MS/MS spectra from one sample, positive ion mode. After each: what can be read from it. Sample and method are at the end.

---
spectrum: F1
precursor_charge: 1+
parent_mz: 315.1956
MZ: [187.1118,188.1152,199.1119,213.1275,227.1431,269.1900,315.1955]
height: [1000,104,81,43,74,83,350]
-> [M+H]+ of 1,4a-dimethyl-9-oxo-7-propan-2-yl-3,4,10,10a-tetrahydro-2H-phenanthrene-1-carboxylic acid (C20H26O3); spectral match. CC(C)c1ccc2c(c1)C(=O)CC1C(C)(C(=O)O)CCCC21C. Elutes at 30.6 min.
Peaks:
- 315.1955: precursor
- 269.1900: C19H25O+ loss of CH2O2
- 227.1431: C16H19O+ loss of C4H8O2
- 213.1275: C15H17O+
- 199.1119: C14H15O+
- 187.1118: C13H15O+

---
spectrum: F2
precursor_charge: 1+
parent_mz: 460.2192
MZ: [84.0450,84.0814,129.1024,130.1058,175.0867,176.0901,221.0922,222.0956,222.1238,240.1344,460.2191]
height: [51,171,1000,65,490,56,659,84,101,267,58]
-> Ion formula C22H30N5O6+; adduct and structure open. (p = 0.92). Elutes at 6.4 min.
Peaks:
- 460.2191: precursor
- 240.1344: C11H18N3O3+
- 222.1238: C11H16N3O2+
- 221.0922: C11H13N2O3+
- 175.0867: C10H11N2O+
- 129.1024: C6H13N2O+
- 84.0814: C5H10N+
- 84.0450: C4H6NO+

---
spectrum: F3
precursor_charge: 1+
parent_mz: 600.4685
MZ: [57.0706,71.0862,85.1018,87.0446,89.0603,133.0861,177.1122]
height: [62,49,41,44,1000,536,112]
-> [M+NH4]+ of Polidocanol (C30H62O10); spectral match. C(CCCCCCCC)CCCOCCOCCOCCOCCOCCOCCOCCOCCOCCO Branching and double-bond position are not determined by this spectrum. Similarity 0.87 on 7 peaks. Elutes at 33.8 min.
Peaks:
- 177.1122: C8H17O4+
- 133.0861: C6H13O3+
- 89.0603: C4H9O2+
- 85.1018: C6H13+
- 71.0862: C5H11+
- 57.0706: C4H9+

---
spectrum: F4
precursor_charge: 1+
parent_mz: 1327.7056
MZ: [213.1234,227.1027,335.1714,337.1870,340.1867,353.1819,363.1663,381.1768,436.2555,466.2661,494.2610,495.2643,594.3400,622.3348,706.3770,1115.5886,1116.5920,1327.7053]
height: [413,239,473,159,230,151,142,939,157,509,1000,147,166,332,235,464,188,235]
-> Unassigned. Elutes at 16.7 min.

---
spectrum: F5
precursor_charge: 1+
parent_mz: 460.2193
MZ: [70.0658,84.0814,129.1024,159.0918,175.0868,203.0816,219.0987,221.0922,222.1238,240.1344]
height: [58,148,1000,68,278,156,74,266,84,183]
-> Ion formula C22H30N5O6+; adduct and structure open. (p = 0.92). Elutes at 7.0 min.
Peaks:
- 240.1344: C11H18N3O3+
- 222.1238: C11H16N3O2+
- 221.0922: C11H13N2O3+
- 219.0987: C8H15N2O5+
- 203.0816: C11H11N2O2+
- 175.0868: C10H11N2O+
- 159.0918: C10H11N2+
- 129.1024: C6H13N2O+
- 84.0814: C5H10N+
- 70.0658: C4H8N+

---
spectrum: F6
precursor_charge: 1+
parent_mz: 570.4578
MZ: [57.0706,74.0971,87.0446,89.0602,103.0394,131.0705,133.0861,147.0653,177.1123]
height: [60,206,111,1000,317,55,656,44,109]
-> Ion formula C29H64NO9+; adduct and structure open. (p = 0.97). Elutes at 33.6 min.
Peaks:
- 177.1123: C8H17O4+
- 147.0653: C6H11O4+
- 133.0861: C6H13O3+
- 131.0705: C6H11O3+
- 103.0394: C4H7O3+
- 89.0602: C4H9O2+
- 87.0446: C4H7O2+
- 57.0706: C4H9+

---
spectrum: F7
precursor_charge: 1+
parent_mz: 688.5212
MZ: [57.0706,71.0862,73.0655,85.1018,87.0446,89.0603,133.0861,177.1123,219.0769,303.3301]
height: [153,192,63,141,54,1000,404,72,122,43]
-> C34H74NO12+; most likely C34H70O12 as [M+NH4]+. No structure assigned. Likely class: Organooxygen compounds. (p = 0.95). Elutes at 32.6 min.
Peaks:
- 177.1123: C8H17O4+
- 133.0861: C6H13O3+
- 89.0603: C4H9O2+
- 87.0446: C4H7O2+
- 85.1018: C6H13+
- 73.0655: C4H9O+
- 71.0862: C5H11+
- 57.0706: C4H9+
Candidates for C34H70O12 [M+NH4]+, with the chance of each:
- CCCCCCCCCCCCOCCOCCOCCOCCOCCOCCOCCOCCOCCOCCOCCO (0.51)
- not listed (0.49)

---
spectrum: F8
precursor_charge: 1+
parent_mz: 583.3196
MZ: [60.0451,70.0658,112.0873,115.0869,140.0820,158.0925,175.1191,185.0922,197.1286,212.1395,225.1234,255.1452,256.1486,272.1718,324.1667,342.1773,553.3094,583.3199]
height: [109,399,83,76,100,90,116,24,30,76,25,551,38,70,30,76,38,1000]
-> C25H43N8O8+; most likely C25H42N8O8 as [M+H]+. No structure assigned. (p = 1.00). Elutes at 6.0 min.
Peaks:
- 583.3199: precursor
- 553.3094: C24H41N8O7+ loss of CH2O
- 272.1718: C11H22N5O3+
- 225.1234: C11H17N2O3+
- 212.1395: C10H18N3O2+
- 197.1286: C10H17N2O2+
- 185.0922: C8H13N2O3+
- 175.1191: C6H15N4O2+
- 158.0925: C6H12N3O2+
- 140.0820: C6H10N3O+
- 115.0869: C5H11N2O+
- 112.0873: C5H10N3+
- 70.0658: C4H8N+
- 60.0451: C2H6NO+

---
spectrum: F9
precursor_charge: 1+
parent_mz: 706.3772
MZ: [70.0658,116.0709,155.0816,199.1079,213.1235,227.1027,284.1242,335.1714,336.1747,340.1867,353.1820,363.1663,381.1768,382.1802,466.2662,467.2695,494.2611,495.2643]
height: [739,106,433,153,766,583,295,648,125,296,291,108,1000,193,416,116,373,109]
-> C33H52N7O10+; most likely C33H51N7O10 as [M+H]+. No structure assigned. (p = 0.96). Elutes at 15.5 min.
Peaks:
- 494.2611: C23H36N5O7+
- 284.1242: C12H18N3O5+
- 227.1027: C10H15N2O4+
- 213.1235: C10H17N2O3+
- 199.1079: C9H15N2O3+
- 155.0816: C7H11N2O2+
- 116.0709: C5H10NO2+
- 70.0658: C4H8N+

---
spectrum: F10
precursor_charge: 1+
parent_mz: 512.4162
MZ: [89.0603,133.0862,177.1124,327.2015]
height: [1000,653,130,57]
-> C26H58NO8+; most likely C26H54O8 as [M+NH4]+. No structure assigned. Likely class: Organooxygen compounds. (p = 0.96). Elutes at 33.2 min.
Peaks:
- 327.2015: C14H31O8+
- 177.1124: C8H17O4+
- 133.0862: C6H13O3+
- 89.0603: C4H9O2+
Candidates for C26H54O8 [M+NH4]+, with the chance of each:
- Dodecylheptaglycol, CCCCCCCCCCCCOCCOCCOCCOCCOCCOCCOCCO (0.30)
- not listed (0.70)

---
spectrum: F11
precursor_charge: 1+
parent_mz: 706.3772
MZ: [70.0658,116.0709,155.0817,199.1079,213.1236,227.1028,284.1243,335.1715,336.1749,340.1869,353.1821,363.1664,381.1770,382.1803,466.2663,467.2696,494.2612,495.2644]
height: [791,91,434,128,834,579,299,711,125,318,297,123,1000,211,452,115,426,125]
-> C33H52N7O10+; most likely C33H51N7O10 as [M+H]+. No structure assigned. (p = 0.96). Elutes at 17.7 min.
Peaks:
- 494.2612: C23H36N5O7+
- 284.1243: C12H18N3O5+
- 227.1028: C10H15N2O4+
- 213.1236: C10H17N2O3+
- 199.1079: C9H15N2O3+
- 155.0817: C7H11N2O2+
- 116.0709: C5H10NO2+
- 70.0658: C4H8N+

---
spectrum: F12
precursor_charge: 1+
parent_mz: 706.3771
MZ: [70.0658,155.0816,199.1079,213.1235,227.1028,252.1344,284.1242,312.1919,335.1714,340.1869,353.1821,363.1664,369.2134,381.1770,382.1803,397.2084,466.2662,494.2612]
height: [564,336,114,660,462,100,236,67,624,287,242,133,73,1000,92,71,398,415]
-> C33H52N7O10+; most likely C33H51N7O10 as [M+H]+. No structure assigned. (p = 0.96). Elutes at 16.5 min.
Peaks:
- 494.2612: C23H36N5O7+
- 284.1242: C12H18N3O5+
- 252.1344: C12H18N3O3+
- 227.1028: C10H15N2O4+
- 213.1235: C10H17N2O3+
- 199.1079: C9H15N2O3+
- 155.0816: C7H11N2O2+
- 70.0658: C4H8N+

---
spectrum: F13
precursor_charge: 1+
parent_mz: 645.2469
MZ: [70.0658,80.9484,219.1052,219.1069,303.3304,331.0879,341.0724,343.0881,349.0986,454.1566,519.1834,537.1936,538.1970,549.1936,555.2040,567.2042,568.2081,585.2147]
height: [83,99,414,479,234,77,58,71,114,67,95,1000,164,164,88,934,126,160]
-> No confident match or formula. Elutes at 6.0 min.

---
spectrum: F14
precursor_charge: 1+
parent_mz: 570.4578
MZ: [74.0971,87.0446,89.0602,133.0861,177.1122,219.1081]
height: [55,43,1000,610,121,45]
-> C29H64NO9+; most likely C29H60O9 as [M+NH4]+. No structure assigned. (p = 0.95). Elutes at 34.8 min.
Peaks:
- 177.1122: C8H17O4+
- 133.0861: C6H13O3+
- 89.0602: C4H9O2+
- 87.0446: C4H7O2+
Candidates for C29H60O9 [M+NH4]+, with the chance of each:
- CCCCCCCCCCCC(C)OCCOCCOCCOCCOCCOCCOCCOCCO (0.26)
- CCCCCCCCCCCCCOCCOCCOCCOCCOCCOCCOCCOCCO (0.14)
- CCCCCCCCCCC(CC)OCCOCCOCCOCCOCCOCCOCCOCCO (in silico) (0.04)
- CCCCCCC(CCCCCC)OCCOCCOCCOCCOCCOCCOCCOCCO (in silico) (0.03)
- not listed (0.53)

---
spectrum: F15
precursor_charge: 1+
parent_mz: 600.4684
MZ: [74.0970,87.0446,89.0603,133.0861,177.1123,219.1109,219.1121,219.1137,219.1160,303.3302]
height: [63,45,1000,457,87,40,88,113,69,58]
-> Polidocanol, CCCCCCCCCCCCOCCOCCOCCOCCOCCOCCOCCOCCOCCO or a close isomer (C30H62O10, [M+NH4]+). Likely class: Organooxygen compounds. (p = 0.94). Elutes at 34.9 min.
Peaks:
- 177.1123: C8H17O4+
- 133.0861: C6H13O3+
- 89.0603: C4H9O2+
- 87.0446: C4H7O2+
Candidates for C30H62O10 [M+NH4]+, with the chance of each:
- Polidocanol, CCCCCCCCCCCCOCCOCCOCCOCCOCCOCCOCCOCCOCCO (0.42)
- not listed (0.58)

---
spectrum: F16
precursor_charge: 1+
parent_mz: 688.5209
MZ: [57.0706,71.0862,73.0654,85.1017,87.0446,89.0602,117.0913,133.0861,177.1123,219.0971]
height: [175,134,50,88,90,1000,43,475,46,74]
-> C34H74NO12+; most likely C34H70O12 as [M+NH4]+. No structure assigned. (p = 0.95). Elutes at 33.8 min.
Peaks:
- 177.1123: C8H17O4+
- 133.0861: C6H13O3+
- 117.0913: C6H13O2+
- 89.0602: C4H9O2+
- 87.0446: C4H7O2+
- 85.1017: C6H13+
- 73.0654: C4H9O+
- 71.0862: C5H11+
- 57.0706: C4H9+
Candidates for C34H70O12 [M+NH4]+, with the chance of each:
- CCCCCCCCCCCCOCCOCCOCCOCCOCCOCCOCCOCCOCCOCCOCCO (0.30)
- not listed (0.70)

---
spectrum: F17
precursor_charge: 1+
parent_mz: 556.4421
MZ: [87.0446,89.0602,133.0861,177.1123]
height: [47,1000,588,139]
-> C28H62NO9+; most likely C28H58O9 as [M+NH4]+. No structure assigned. (p = 0.96). Elutes at 33.6 min.
Peaks:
- 177.1123: C8H17O4+
- 133.0861: C6H13O3+
- 89.0602: C4H9O2+
- 87.0446: C4H7O2+
Candidates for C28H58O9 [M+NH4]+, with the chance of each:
- Octaethylene glycol monododecyl ether, CCCCCCCCCCCCOCCOCCOCCOCCOCCOCCOCCOCCO (0.61)
- not listed (0.39)

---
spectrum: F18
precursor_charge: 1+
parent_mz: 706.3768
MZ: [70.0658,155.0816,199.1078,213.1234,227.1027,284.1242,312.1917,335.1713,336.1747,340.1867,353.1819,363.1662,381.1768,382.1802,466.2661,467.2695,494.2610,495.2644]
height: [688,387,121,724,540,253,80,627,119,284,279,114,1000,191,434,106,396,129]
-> C33H52N7O10+; most likely C33H51N7O10 as [M+H]+. No structure assigned. (p = 0.96). Elutes at 16.1 min.
Peaks:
- 494.2610: C23H36N5O7+
- 284.1242: C12H18N3O5+
- 227.1027: C10H15N2O4+
- 213.1234: C10H17N2O3+
- 199.1078: C9H15N2O3+
- 155.0816: C7H11N2O2+
- 70.0658: C4H8N+

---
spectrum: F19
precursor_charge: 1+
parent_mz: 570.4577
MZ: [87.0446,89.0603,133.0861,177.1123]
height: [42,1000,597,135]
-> C29H64NO9+; most likely C29H60O9 as [M+NH4]+. No structure assigned. (p = 0.96). Elutes at 34.8 min.
Peaks:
- 177.1123: C8H17O4+
- 133.0861: C6H13O3+
- 89.0603: C4H9O2+
- 87.0446: C4H7O2+
Candidates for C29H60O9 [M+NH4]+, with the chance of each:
- CCCCCCCCCCCC(C)OCCOCCOCCOCCOCCOCCOCCOCCO (0.26)
- CCCCCCCCCCCCCOCCOCCOCCOCCOCCOCCOCCOCCO (0.14)
- CCCCCCCCCCC(CC)OCCOCCOCCOCCOCCOCCOCCOCCO (in silico) (0.04)
- CCCCCCC(CCCCCC)OCCOCCOCCOCCOCCOCCOCCOCCO (in silico) (0.03)
- not listed (0.53)

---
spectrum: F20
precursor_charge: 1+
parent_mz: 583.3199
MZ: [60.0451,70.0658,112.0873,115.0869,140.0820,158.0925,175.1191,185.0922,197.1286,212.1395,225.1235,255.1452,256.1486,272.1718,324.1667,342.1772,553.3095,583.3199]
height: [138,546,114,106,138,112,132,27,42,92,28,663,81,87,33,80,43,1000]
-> C25H43N8O8+; most likely C25H42N8O8 as [M+H]+. No structure assigned. (p = 1.00). Elutes at 5.9 min.
Peaks:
- 583.3199: precursor
- 553.3095: C24H41N8O7+ loss of CH2O
- 272.1718: C11H22N5O3+
- 225.1235: C11H17N2O3+
- 212.1395: C10H18N3O2+
- 197.1286: C10H17N2O2+
- 185.0922: C8H13N2O3+
- 175.1191: C6H15N4O2+
- 158.0925: C6H12N3O2+
- 140.0820: C6H10N3O+
- 115.0869: C5H11N2O+
- 112.0873: C5H10N3+
- 70.0658: C4H8N+
- 60.0451: C2H6NO+

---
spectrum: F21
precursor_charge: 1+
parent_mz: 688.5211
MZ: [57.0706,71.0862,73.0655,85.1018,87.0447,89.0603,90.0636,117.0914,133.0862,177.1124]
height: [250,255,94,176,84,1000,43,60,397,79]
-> C34H74NO12+; most likely C34H70O12 as [M+NH4]+. No structure assigned. (p = 0.96). Elutes at 31.9 min.
Peaks:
- 177.1124: C8H17O4+
- 133.0862: C6H13O3+
- 117.0914: C6H13O2+
- 89.0603: C4H9O2+
- 87.0447: C4H7O2+
- 85.1018: C6H13+
- 73.0655: C4H9O+
- 71.0862: C5H11+
- 57.0706: C4H9+
Candidates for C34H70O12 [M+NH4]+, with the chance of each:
- CCCCCCCCCCCCOCCOCCOCCOCCOCCOCCOCCOCCOCCOCCOCCO (0.52)
- not listed (0.48)

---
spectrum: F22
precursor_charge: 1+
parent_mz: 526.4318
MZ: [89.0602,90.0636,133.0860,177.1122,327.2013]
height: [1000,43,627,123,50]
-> C27H60NO8+; most likely C27H56O8 as [M+NH4]+. No structure assigned. (p = 0.98). Elutes at 34.9 min.
Peaks:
- 327.2013: C14H31O8+
Candidates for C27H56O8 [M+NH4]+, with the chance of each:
- CCCCCCCCCCCCCOCCOCCOCCOCCOCCOCCOCCO (0.19)
- CCCCCCCCCCCC(C)OCCOCCOCCOCCOCCOCCOCCO (in silico) (0.10)
- not listed (0.71)

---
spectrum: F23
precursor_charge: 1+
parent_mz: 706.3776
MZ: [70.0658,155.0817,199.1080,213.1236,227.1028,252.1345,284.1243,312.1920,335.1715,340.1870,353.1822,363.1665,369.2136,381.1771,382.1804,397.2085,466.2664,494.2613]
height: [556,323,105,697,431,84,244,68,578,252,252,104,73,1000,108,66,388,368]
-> C33H52N7O10+; most likely C33H51N7O10 as [M+H]+. No structure assigned. Likely class: Polypeptides. (p = 0.96). Elutes at 17.6 min.
Peaks:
- 494.2613: C23H36N5O7+
- 340.1870: C16H26N3O5+
- 312.1920: C15H26N3O4+
- 284.1243: C12H18N3O5+
- 252.1345: C12H18N3O3+
- 227.1028: C10H15N2O4+
- 213.1236: C10H17N2O3+
- 199.1080: C9H15N2O3+
- 155.0817: C7H11N2O2+
- 70.0658: C4H8N+

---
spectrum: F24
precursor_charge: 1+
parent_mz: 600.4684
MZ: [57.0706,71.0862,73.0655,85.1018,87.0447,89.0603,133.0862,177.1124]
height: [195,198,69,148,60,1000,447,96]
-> [M+NH4]+, C30H62O10, CCCCCCCCCCCCOCCOCCOCCOCCOCCOCCOCCOCCOCCO, Polidocanol [level 2] Chain, branch and double-bond positions are not determined. Elutes at 34.1 min.
Peaks:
- 177.1124: C8H17O4+
- 133.0862: C6H13O3+
- 89.0603: C4H9O2+
- 87.0447: C4H7O2+
- 85.1018: C6H13+
- 73.0655: C4H9O+
- 71.0862: C5H11+
- 57.0706: C4H9+

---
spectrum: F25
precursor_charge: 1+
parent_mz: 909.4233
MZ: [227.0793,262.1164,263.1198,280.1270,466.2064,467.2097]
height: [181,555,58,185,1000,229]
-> Ion formula C44H58N10NaO10+; adduct and structure open. (p = 0.96). Elutes at 8.6 min.

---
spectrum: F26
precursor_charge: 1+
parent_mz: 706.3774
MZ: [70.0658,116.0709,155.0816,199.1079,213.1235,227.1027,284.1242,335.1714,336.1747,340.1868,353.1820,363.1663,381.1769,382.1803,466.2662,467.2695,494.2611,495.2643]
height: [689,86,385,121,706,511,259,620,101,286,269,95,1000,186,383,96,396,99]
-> C33H52N7O10+; most likely C33H51N7O10 as [M+H]+. No structure assigned. (p = 0.96). Elutes at 16.6 min.
Peaks:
- 494.2611: C23H36N5O7+
- 284.1242: C12H18N3O5+
- 227.1027: C10H15N2O4+
- 213.1235: C10H17N2O3+
- 199.1079: C9H15N2O3+
- 155.0816: C7H11N2O2+
- 116.0709: C5H10NO2+
- 70.0658: C4H8N+

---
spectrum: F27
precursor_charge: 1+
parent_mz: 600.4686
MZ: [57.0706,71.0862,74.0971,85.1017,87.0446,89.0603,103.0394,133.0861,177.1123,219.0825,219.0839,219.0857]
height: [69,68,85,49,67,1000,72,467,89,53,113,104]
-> Ion formula C30H66NO10+; adduct and structure open. (p = 0.99). Elutes at 32.7 min.
Peaks:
- 177.1123: C8H17O4+
- 133.0861: C6H13O3+
- 103.0394: C4H7O3+
- 89.0603: C4H9O2+
- 87.0446: C4H7O2+
- 85.1017: C6H13+
- 71.0862: C5H11+
- 57.0706: C4H9+

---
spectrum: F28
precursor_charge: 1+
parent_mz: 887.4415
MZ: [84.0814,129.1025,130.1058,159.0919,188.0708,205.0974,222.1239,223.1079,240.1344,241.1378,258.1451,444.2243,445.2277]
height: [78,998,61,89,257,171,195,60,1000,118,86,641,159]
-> Ion formula C44H59N10O10+; adduct and structure open. (p = 0.98). Elutes at 8.6 min.
Peaks:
- 258.1451: C11H20N3O4+
- 240.1344: C11H18N3O3+
- 223.1079: C11H15N2O3+
- 222.1239: C11H16N3O2+
- 205.0974: C11H13N2O2+
- 188.0708: C11H10NO2+
- 159.0919: C10H11N2+
- 129.1025: C6H13N2O+
- 84.0814: C5H10N+

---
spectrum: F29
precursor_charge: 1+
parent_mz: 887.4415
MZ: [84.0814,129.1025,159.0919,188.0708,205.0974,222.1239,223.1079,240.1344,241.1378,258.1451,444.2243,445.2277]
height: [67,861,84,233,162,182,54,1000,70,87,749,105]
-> Ion formula C44H59N10O10+; adduct and structure open. (p = 0.98). Elutes at 8.6 min.
Peaks:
- 258.1451: C11H20N3O4+
- 240.1344: C11H18N3O3+
- 223.1079: C11H15N2O3+
- 222.1239: C11H16N3O2+
- 205.0974: C11H13N2O2+
- 188.0708: C11H10NO2+
- 159.0919: C10H11N2+
- 129.1025: C6H13N2O+
- 84.0814: C5H10N+

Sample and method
Source: Vipera
Acquired on: Q Exactive HF
Study design: Top-down proteomics of venoms from twelve Turkish viper species. Each venom was analysed native and after reduction with TCEP to characterise venom proteoforms including disulfide-bonded ones.
Preparation in this study: Venom samples analysed native or reduced with TCEP; top-down LC-MS/MS on Q Exactive HF.
This injection: material: venom; treatment: native (not reduced)
Study: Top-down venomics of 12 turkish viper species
Keywords: Venom, Top-down proteomics, Top-down venomics
